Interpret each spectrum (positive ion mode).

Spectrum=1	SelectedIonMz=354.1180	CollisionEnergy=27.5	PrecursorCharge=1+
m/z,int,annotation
174.0549,100,C10H8NO2+
192.0654,51,C10H10NO3+
354.1180,45,C16H20NO8+ (precursor)
146.0600,16,C9H8NO+
164.0704,6,C9H10NO2+
118.0653,6,C8H8N+
122.0602,5,C7H8NO+
94.0656,4,C6H8N+
Composition C16H20NO8+; not identified further.

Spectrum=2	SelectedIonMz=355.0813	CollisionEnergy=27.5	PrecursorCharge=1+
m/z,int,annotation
161.0597,100,C10H9O2+
177.0547,85,C10H9O3+
163.0390,83,C9H7O3+
175.0753,63,C11H11O2+
175.0392,60,C10H7O3+
311.1275,53,
147.0441,42,C9H7O2+
176.0469,34,C10H8O3+•
189.0908,34,
105.0701,28,C8H9+
137.0597,26,C8H9O2+
91.0548,25,C7H7+
81.0705,23,
107.0496,23,C7H7O+
163.0754,19,
109.1015,19,
249.0904,19,C17H13O2+
319.0603,19,C19H11O5+
129.0701,18,C10H9+
135.0441,18,C8H7O2+
131.0491,18,C9H7O+
149.0599,17,C9H9O2+
95.0496,17,C6H7O+
133.0283,17,C8H5O2+
153.0183,17,C7H5O4+
107.0858,16,
67.0550,16,C5H7+
69.0343,16,C4H5O+
119.0492,16,C8H7O+
337.0695,15,
93.0703,14,C7H9+
193.0502,14,C10H9O4+
95.0862,14,
97.0652,14,
103.0547,14,C8H7+
309.1124,14,
Tentative composition C19H15O7+.

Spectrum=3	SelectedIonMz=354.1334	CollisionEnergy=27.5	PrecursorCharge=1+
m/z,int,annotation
354.1334,100,C20H20NO5+ (precursor)
175.0390,48,C10H7O3+
336.1228,32,C20H18NO4+
147.0440,21,C9H7O2+
180.1019,21,C10H14NO2+
87.0446,13,C4H7O2+
162.0914,13,C10H12NO+
274.2739,13,
94.0657,11,C6H8N+
251.0703,10,C16H11O3+
318.1122,8,C20H16NO3+
121.0285,8,C7H5O2+
103.0546,6,C8H7+
136.0758,6,C8H10NO+
250.0860,5,C16H12NO2+
134.0963,5,C9H12N+
119.0493,4,C8H7O+
290.1169,4,C19H16NO2+
173.0599,4,C11H9O2+
91.0546,4,C7H7+
252.0658,4,C15H10NO3+
308.1283,4,C19H18NO3+
88.0762,4,C4H10NO+
201.0547,3,C12H9O3+
241.0865,3,C15H13O3+
145.0647,3,C10H9O+
120.0809,3,C8H10N+
253.0867,3,C16H13O3+
106.0659,3,C7H8N+
268.0968,3,C16H14NO3+
69.0342,3,C4H5O+
80.0500,2,C5H6N+
209.0598,2,C14H9O2+
121.0650,2,C8H9O+
223.0748,2,C15H11O2+
267.0896,2,
Composition C20H20NO5+; not identified further.

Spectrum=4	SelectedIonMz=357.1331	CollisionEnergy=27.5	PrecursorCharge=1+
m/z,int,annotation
137.0597,100,C8H9O2+
151.0390,21,C8H7O3+
357.1331,19,C20H21O6+ (precursor)
327.1223,12,C19H19O5+
204.0653,7,
122.0364,7,
143.0492,6,C10H7O+
172.0393,4,
203.0699,3,
Composition C20H21O6+; not identified further.
Structure candidates, most likely first: 0.30 Pluviatilol, COc1cc(C2OCC3C(c4ccc5c(c4)OCO5)OCC23)ccc1O as [M+H]+ | 0.22 6-hydroxypinoresinol, COc1cc(C2OCC3C2COC3(O)c2ccc(O)c(OC)c2)ccc1O as [M+H-H2O]+ | 0.08 4alpha-hydroxypinoresinol, COc1cc(C2OC(O)C3C(c4ccc(O)c(OC)c4)OCC23)ccc1O as [M+H-H2O]+ | 0.05 COc1cc(C2OCC3(OC3c3ccc(O)c(OC)c3)C2CO)ccc1O as [M+H-H2O]+ | 0.35 other

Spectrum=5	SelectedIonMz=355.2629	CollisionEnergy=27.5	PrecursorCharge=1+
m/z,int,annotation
119.0857,100,C9H11+
121.1014,76,C9H13+
135.1168,73,C10H15+
93.0704,44,C7H9+
355.2627,39,C24H35O2+ (precursor)
107.0859,33,C8H11+
123.1169,28,C9H15+
109.1015,27,C8H13+
309.2574,24,
95.0860,23,C7H11+
91.0546,23,C7H7+
105.0702,23,C8H9+
189.1637,22,C14H21+
133.1012,20,C10H13+
81.0705,20,C6H9+
79.0549,19,C6H7+
145.1012,16,C11H13+
201.1636,16,C15H21+
187.1481,16,C14H19+
147.1169,11,C11H15+
177.1638,11,
67.0550,10,
173.1326,10,C13H17+
213.1634,9,C16H21+
55.0551,8,C4H7+
159.1169,8,C12H15+
175.1482,8,C13H19+
131.0856,8,C10H11+
161.1324,7,C12H17+
149.1326,7,C11H17+
233.1533,7,
69.0706,7,C5H9+
117.0701,6,C9H9+
163.1482,6,
259.1692,5,
121.0649,5,
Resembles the [M+H-H2O]+ spectrum of Trametenolic acid (CC(C)=CCCC(C(=O)O)C1CCC2(C)C3=C(CCC12C)C1(C)CCC(O)C(C)(C)C1CC3, m/z 439.3571); the precursor differs by -C6H12. That gives C24H35O2+. The link is tentative.

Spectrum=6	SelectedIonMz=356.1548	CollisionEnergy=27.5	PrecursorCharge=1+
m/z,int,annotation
85.0290,100,C4H5O2+
105.0186,72,C3H5O4+
91.0580,64,
127.0392,59,C6H7O3+
87.0082,40,C3H3O3+
69.0341,40,C4H5O+
109.0290,27,C6H5O2+
97.0288,26,C5H5O2+
145.0500,26,C6H9O4+
81.0341,21,C5H5O+
231.0499,17,
73.0655,15,C4H9O+
286.0113,14,
73.0474,10,
99.0445,10,C5H7O2+
269.9781,9,
296.0626,8,
57.0342,8,C3H5O+
195.0289,8,C9H7O5+
117.0702,7,C9H9+
53.0395,6,C4H5+
268.9787,6,
97.0653,6,C6H9O+
55.0188,6,C3H3O+
249.0596,6,
73.0289,5,C3H5O2+
163.0385,5,C9H7O3+
153.0175,5,C7H5O4+
119.0493,5,C8H7O+
159.0288,5,C6H7O5+
74.0470,4,
205.9454,4,
61.0292,4,C2H5O2+
224.9624,4,
207.0168,4,
Ion C13H26NO10+, likely [M+NH4]+ of C13H22O10; structure open.

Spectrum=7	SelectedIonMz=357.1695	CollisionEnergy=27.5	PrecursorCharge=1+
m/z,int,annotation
121.0650,100,C8H9O+
137.0597,60,C8H9O2+
119.0494,53,C8H7O+
147.0440,48,C9H7O2+
179.0703,44,C10H11O3+
131.0492,24,C9H7O+
103.0546,23,C8H7+
163.0753,19,C10H11O2+
259.0965,15,C15H15O4+
91.0548,12,C7H7+
223.0963,9,C12H15O4+
153.0547,8,C8H9O3+
227.0702,5,C14H11O3+
122.0365,4,
207.1013,4,
213.0545,4,
135.0804,4,
357.1693,3,C21H25O5+ (precursor)
189.0908,3,
Composition C21H25O5+; not identified further.

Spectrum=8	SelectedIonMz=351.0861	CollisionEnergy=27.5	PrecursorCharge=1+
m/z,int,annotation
333.0755,100,C20H13O5+
287.0701,38,C19H11O3+
315.0650,31,C20H11O4+
351.0859,30,C20H15O6+ (precursor)
305.0807,24,C19H13O4+
259.0754,14,C18H11O2+
231.0805,14,C17H11O+
316.0728,11,C20H12O4+•
175.0391,10,C10H7O3+
277.0858,9,C18H13O3+
291.0650,5,C18H11O4+
121.0287,4,C7H5O2+
334.0797,4,
147.0439,3,
263.0703,3,
177.0551,3,
288.0767,3,
203.0854,3,
249.0913,3,
Ion C20H15O6+, likely [M+H]+ of C20H14O6; structure open.
Structure candidates for C20H14O6 [M+H]+, most likely first: 0.23 4,7,8,9,10-pentahydroxy-8,9-dihydro-7H-perylen-3-one, O=C1C=Cc2c3ccc(O)c4c3c(c3ccc(O)c1c23)C(O)C(O)C4O | 0.20 Stemphyltoxin II, O=C1CCC2(O)c3c(ccc(O)c31)-c1ccc(O)c3c1C2C1OC1C3=O | 0.16 Alteichin, O=C1CC(O)C2c3c(ccc(O)c31)-c1ccc(O)c3c1C2(O)C=CC3=O | 0.41 other

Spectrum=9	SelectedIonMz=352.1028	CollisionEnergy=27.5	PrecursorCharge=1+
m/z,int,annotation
190.0498,100,C10H8NO3+
162.0550,100,C9H8NO2+
98.9756,25,
56.9656,16,
85.0291,15,C4H5O2+
310.0887,15,
116.9864,10,
190.1437,9,
97.0291,8,C5H5O2+
237.0282,7,
352.0988,7,
69.0343,7,C4H5O+
144.1387,6,
177.0066,6,
70.1040,6,
158.9965,5,
128.9860,5,
219.0176,5,
127.0388,4,C6H7O3+
163.0585,4,
253.2788,4,
92.8786,4,
99.9790,4,
146.0598,4,
231.2007,4,
110.9759,4,
146.9971,4,
153.0182,4,
311.2784,3,
331.0282,3,
Ion C16H18NO8+, likely [M+H]+ of C16H17NO8; structure open.

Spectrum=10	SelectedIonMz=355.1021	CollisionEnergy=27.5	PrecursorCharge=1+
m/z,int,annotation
163.0390,100,C9H7O3+
135.0441,18,C8H7O2+
145.0285,11,C9H5O2+
117.0337,7,C8H5O+
91.0582,6,
89.0391,6,C7H5+
193.0497,5,
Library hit: Chlorogenic Acid; C16H18O9; [M+H]+; O=C(C=Cc1ccc(O)c(O)c1)OC1CC(O)(C(=O)O)CC(O)C1O. Alternative with the same formula: Cryptochlorogenic acid (O=C(C=Cc1ccc(O)c(O)c1)OC1C(O)CC(O)(C(=O)O)CC1O). Class: Organooxygen compounds.

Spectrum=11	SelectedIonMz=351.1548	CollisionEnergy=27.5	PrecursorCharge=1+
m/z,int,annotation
351.1548,100,C17H23N2O6+ (precursor)
215.1178,25,C13H15N2O+
333.1443,22,C17H21N2O5+
315.1336,22,C17H19N2O4+
242.1049,14,C14H14N2O2+•
219.1127,12,C12H15N2O2+
201.1020,10,C12H13N2O+
200.0944,9,C12H12N2O+•
297.1231,9,C17H17N2O3+
213.1022,9,C13H13N2O+
214.1098,6,C13H14N2O+•
241.1333,6,C15H17N2O+
269.1286,6,C16H17N2O2+
259.1081,5,C14H15N2O3+
260.1156,5,C14H16N2O3+•
256.1206,4,C15H16N2O2+•
300.1099,4,C16H16N2O4+•
287.1383,4,
277.1185,3,C14H17N2O4+
228.1251,3,C14H16N2O+•
243.1130,3,C14H15N2O2+
199.0870,3,C12H11N2O+
231.1130,2,C13H15N2O2+
241.0970,2,C14H13N2O2+
217.0968,2,C12H13N2O2+
226.1091,2,
216.1239,2,
227.1173,2,C14H15N2O+
254.1051,1,
261.1236,1,C14H17N2O3+
175.0863,1,C10H11N2O+
227.0821,1,
334.1461,1,
162.0552,1,
228.0900,1,
233.1284,1,
Ion C17H23N2O6+, likely [M+H]+ of C17H22N2O6; structure open.

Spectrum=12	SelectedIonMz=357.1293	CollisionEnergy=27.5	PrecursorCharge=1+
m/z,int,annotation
339.1186,100,C15H19N2O7+
357.1289,94,C15H21N2O8+ (precursor)
250.0710,80,C12H12NO5+
194.0812,58,C10H12NO3+
310.0918,53,C14H16NO7+
222.0761,52,C11H12NO4+
180.0656,39,C9H10NO3+
152.0708,35,C8H10NO2+
164.0706,35,C9H10NO2+
328.1028,34,C14H18NO8+
192.0655,27,C10H10NO3+
136.0758,22,C8H10NO+
108.0813,20,C7H10N+
177.1024,17,C10H13N2O+
166.0864,15,C9H12NO2+
153.0785,14,C8H11NO2+•
148.0757,13,C9H10NO+
165.0788,13,C9H11NO2+•
303.0139,13,
178.0864,13,C10H12NO2+
85.0290,12,C4H5O2+
176.0707,12,C10H10NO2+
240.0868,12,C11H14NO5+
160.0755,11,C10H10NO+
282.0962,10,
277.0335,9,
98.9760,9,
297.1084,9,C13H17N2O6+
220.0599,9,C11H10NO4+
134.0601,9,C8H8NO+
138.0548,8,C7H8NO2+
221.0680,8,
314.1228,8,C14H20NO7+
221.0922,8,C11H13N2O3+
196.0974,7,C10H14NO3+
204.0657,7,C11H10NO3+
Tentative composition C15H21N2O8+.

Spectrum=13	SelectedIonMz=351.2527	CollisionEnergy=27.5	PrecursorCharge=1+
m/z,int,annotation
179.1429,100,C12H19O+
93.0704,71,C7H9+
81.0705,67,C6H9+
67.0550,63,C5H7+
71.0863,62,C5H11+
79.0548,52,C6H7+
95.0860,50,C7H11+
277.2159,49,C18H29O2+
351.2537,43,C21H35O4+ (precursor)
91.0547,43,C7H7+
135.1168,42,C10H15+
107.0858,41,C8H11+
99.0808,37,C6H11O+
121.1013,34,C9H13+
105.0702,31,C8H9+
119.0856,28,C9H11+
69.0706,26,C5H9+
55.0551,22,C4H7+
151.1119,21,C10H15O+
133.1010,20,C10H13+
57.0344,19,C3H5O+
109.1015,18,C8H13+
161.1323,18,C12H17+
149.1324,17,C11H17+
83.0862,16,C6H11+
259.2055,14,C18H27O+
83.0497,14,C5H7O+
147.1169,13,C11H15+
95.0496,13,C6H7O+
97.0653,10,C6H9O+
163.1114,10,C11H15O+
159.1165,10,C12H15+
131.0858,10,C10H11+
107.0495,9,C7H7O+
145.1011,8,C11H13+
235.1693,6,C15H23O2+
Composition C21H35O4+; not identified further.

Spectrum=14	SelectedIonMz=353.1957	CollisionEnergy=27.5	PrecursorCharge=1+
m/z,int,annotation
191.1430,100,C13H19O+
69.0343,73,C4H5O+
107.0860,54,C8H11+
109.1016,52,C8H13+
149.0964,47,C10H13O+
121.1015,46,C9H13+
353.1959,46,C19H29O6+ (precursor)
335.1853,44,C19H27O5+
149.1326,44,C11H17+
151.1119,42,C10H15O+
133.1014,41,C10H13+
85.0292,38,C4H5O2+
81.0705,38,C6H9+
127.0390,38,C6H7O3+
137.0962,33,C9H13O+
83.0498,32,C5H7O+
93.0705,31,C7H9+
105.0703,30,C8H9+
95.0861,30,C7H11+
119.0860,30,C9H11+
97.0288,29,C5H5O2+
67.0551,28,C5H7+
81.0341,28,C5H5O+
95.0496,26,C6H7O+
135.0804,26,C9H11O+
91.0549,25,C7H7+
109.0648,23,C7H9O+
135.1169,22,C10H15+
69.0708,22,C5H9+
147.1169,22,C11H15+
173.1325,21,C13H17+
131.0855,19,C10H11+
79.0550,18,C6H7+
99.0446,18,C5H7O2+
275.1649,17,C17H23O3+
109.0291,17,C6H5O2+
Composition C19H29O6+; not identified further.

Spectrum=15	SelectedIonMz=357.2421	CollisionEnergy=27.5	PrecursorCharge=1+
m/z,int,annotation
167.0703,100,C9H11O3+
357.2421,10,C23H33O3+ (precursor)
109.0651,10,C7H9O+
137.0597,9,C8H9O2+
155.0702,7,C8H11O3+
273.1484,6,C17H21O3+
119.0858,5,C9H11+
79.0549,4,
91.0547,3,
Composition C23H33O3+; not identified further.

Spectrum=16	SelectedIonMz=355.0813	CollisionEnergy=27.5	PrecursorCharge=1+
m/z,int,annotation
161.0596,100,C10H9O2+
177.0547,83,C10H9O3+
163.0389,83,C9H7O3+
175.0753,69,C11H11O2+
175.0392,50,C10H7O3+
311.1272,47,
147.0439,44,C9H7O2+
176.0469,38,C10H8O3+•
91.0542,36,C7H7+
189.0910,29,
107.0495,26,C7H7O+
105.0702,24,C8H9+
137.0597,24,C8H9O2+
131.0493,20,C9H7O+
81.0705,20,
163.0750,19,
125.0962,19,
319.0591,17,
93.0705,17,C7H9+
95.0496,16,C6H7O+
135.0441,16,C8H7O2+
133.0283,16,C8H5O2+
95.0859,15,
109.1016,15,
129.0701,15,C10H9+
67.0549,15,C5H7+
179.0341,14,C9H7O4+
119.0492,14,C8H7O+
249.0912,14,C17H13O2+
151.0750,14,
107.0859,14,
337.0691,14,
191.0341,13,C10H7O4+
193.0495,13,C10H9O4+
161.0236,13,C9H5O3+
149.0597,13,C9H9O2+
Tentative composition C19H15O7+.

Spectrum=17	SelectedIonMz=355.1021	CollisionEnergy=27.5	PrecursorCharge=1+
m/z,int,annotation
163.0390,100,C9H7O3+
135.0440,15,C8H7O2+
145.0285,14,C9H5O2+
117.0337,8,C8H5O+
89.0390,6,C7H5+
91.0581,6,
73.0474,3,
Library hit: Chlorogenic Acid; C16H18O9; [M+H]+; O=C(C=Cc1ccc(O)c(O)c1)OC1CC(O)(C(=O)O)CC(O)C1O. The spectrum does not separate it from Cryptochlorogenic acid (O=C(C=Cc1ccc(O)c(O)c1)OC1C(O)CC(O)(C(=O)O)CC1O). Compound class: Organic oxygen compounds > Organooxygen compounds.

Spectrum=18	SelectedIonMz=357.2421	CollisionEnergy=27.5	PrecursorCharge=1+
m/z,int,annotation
167.0703,100,C9H11O3+
357.2421,10,C23H33O3+ (precursor)
109.0651,10,C7H9O+
137.0597,9,C8H9O2+
155.0702,7,C8H11O3+
273.1484,6,C17H21O3+
119.0858,5,C9H11+
79.0549,4,
91.0547,3,
Composition C23H33O3+; not identified further.

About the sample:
Study organism: Carya illinoinensis
MS platform: Q Exactive
Study: Reference metabolome of Carya illinoinensis, several tissues, redundant spectra removed
